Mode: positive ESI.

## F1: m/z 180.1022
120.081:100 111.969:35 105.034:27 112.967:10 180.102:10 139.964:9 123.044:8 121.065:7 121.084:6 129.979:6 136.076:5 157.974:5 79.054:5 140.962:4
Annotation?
Methyl l-phenylalaninate, COC(=O)C(N)Cc1ccccc1; C10H13NO2, [M+H]+. No standard was run. It comes off at 74 s.
Fragment ions: 79.054 C6H7+ (piece *c1ccccc1); 105.034 C7H5O+ loss of C3H9NO; 120.081 C8H10N+ phenylalanine immonium; 121.065 C8H9O+ loss of C2H5NO; 123.044 C7H7O2+ loss of C3H7N; 136.076 C8H10NO+ loss of C2H4O; 180.102 C10H14NO2+ precursor
Structure candidates for C10H13NO2 [M+H]+, most likely first: Methyl l-phenylalaninate, COC(=O)C(N)Cc1ccccc1 (95%); something else (5%)

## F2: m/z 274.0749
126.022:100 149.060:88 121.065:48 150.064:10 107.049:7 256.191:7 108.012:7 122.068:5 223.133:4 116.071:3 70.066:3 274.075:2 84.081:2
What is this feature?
Ion C11H16NO5S+, likely [M+H]+ of C11H15NO5S; structure open. It comes off at 68 s.
Fragment ions: 107.049 C7H7O+; 108.012 C2H6NO2S+; 121.065 C8H9O+; 126.022 C2H8NO3S+; 149.060 C9H9O2+; 274.075 C11H16NO5S+ precursor
Structure candidates for C11H15NO5S [M+H]+, most likely first: O=C(CCc1cccc(O)c1)NCCS(=O)(=O)O (in silico) (19%); something else (81%)

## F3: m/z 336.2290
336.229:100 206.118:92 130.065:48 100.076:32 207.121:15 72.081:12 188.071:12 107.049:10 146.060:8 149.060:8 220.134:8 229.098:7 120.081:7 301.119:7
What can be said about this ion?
Ion formula probably C18H30N3O3+. It comes off at 69 s.
Fragment ions: 72.081 C4H10N+; 100.076 C5H10NO+; 107.049 C7H7O+; 120.081 C8H10N+; 130.065 C9H8N+; 146.060 C9H8NO+; 149.060 C9H9O2+; 206.118 C12H16NO2+; 220.134 C13H18NO2+; 336.229 C18H30N3O3+ precursor
Structure candidates for C18H29N3O3 [M+H]+, most likely first: CC(=O)NCCCCNCCCNC(=O)CCc1ccc(O)cc1 (in silico) (12%); CC(=O)NCCCNCCCCNC(=O)CCc1ccc(O)cc1 (in silico) (6%); something else (82%)

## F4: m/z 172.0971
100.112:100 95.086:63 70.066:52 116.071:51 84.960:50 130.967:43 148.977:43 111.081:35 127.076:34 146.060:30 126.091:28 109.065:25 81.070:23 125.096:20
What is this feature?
Ion C8H14NO3+, likely [M+H]+ of C8H13NO3; structure open. It comes off at 79 s.
Fragment ions: 70.066 C4H8N+; 81.070 C6H9+ loss of C2H5NO3; 95.086 C7H11+ loss of CH3NO3; 100.112 C6H14N+ loss of C2O3; 109.065 C7H9O+ loss of CH5NO2; 111.081 C7H11O+ loss of CH3NO2; 116.071 C5H10NO2+ loss of C3H4O; 126.091 C7H12NO+ loss of CH2O2; 127.076 C7H11O2+ loss of CH3NO

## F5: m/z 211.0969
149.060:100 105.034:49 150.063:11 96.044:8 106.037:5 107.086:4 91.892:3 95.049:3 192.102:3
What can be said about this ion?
Ion C11H15O4+, likely [M+H]+ of C11H14O4; structure open. It comes off at 77 s.
Fragment ions: 105.034 C7H5O+; 149.060 C9H9O2+ loss of C2H6O2
Structure candidates for C11H14O4 [M+H]+, most likely first: 2-(2-Hydroxyethoxy)ethyl benzoate, O=C(OCCOCCO)c1ccccc1 (57%); something else (43%)

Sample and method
Source: Mus musculus
MS platform: Q Exactive
Study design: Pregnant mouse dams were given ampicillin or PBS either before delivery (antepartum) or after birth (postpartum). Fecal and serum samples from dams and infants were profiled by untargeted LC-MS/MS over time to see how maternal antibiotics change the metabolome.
Method: C18 positive mode DDA Q Exactive
Material: feces
Dataset: Maternal Infant Mouse Antibiotics
Accession: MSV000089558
